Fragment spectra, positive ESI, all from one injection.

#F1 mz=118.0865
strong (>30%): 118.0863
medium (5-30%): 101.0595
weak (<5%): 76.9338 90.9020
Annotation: Ion formula C5H12NO2+; adduct and structure open. Confidence 0.99. Observed at 565 s.
Peaks:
- 101.0595 = C5H9O2+
- 118.0863 = C5H12NO2+ (precursor)

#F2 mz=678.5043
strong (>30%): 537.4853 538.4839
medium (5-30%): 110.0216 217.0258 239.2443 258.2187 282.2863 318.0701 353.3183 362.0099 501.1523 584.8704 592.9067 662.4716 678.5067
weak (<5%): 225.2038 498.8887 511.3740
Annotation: Fragments are those of a phosphatidylethanolamine. Mass fits PE 31:0, C36H72NO8P, as [M+H]+. Sum composition; the individual chains are not resolved. Observed at 574 s.
Peaks:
- 217.0258 = C8H10O5P+
- 353.3183 = C26H41+
- 511.3740 = C26H56O7P+
- 537.4853 = C34H65O4+
- 538.4839 = C33H64NO4+
- 662.4716 = C35H69NO8P+
- 678.5067 = C36H73NO8P+ (precursor)

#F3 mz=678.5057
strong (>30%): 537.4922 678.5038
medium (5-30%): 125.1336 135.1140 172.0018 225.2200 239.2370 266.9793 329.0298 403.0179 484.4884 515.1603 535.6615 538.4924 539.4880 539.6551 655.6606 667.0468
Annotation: Level 3: PE 31:0 | C36H72NO8P | [M+H]+. Observed at 609 s.
Peaks:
- 125.1336 = C9H17+
- 172.0018 = C2H7NO6P+
- 225.2200 = C15H29O+
- 239.2370 = C16H31O+
- 484.4884 = C34H62N+
- 537.4922 = C34H65O4+
- 678.5038 = C36H73NO8P+ (precursor)

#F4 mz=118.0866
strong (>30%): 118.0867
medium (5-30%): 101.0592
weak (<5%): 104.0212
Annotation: Ion formula C5H12NO2+; adduct and structure open. Confidence 0.96. Observed at 792 s.
Peaks:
- 101.0592 = C5H9O2+
- 118.0867 = C5H12NO2+ (precursor)

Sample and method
Acquired on: maXis
Run type: blank
Data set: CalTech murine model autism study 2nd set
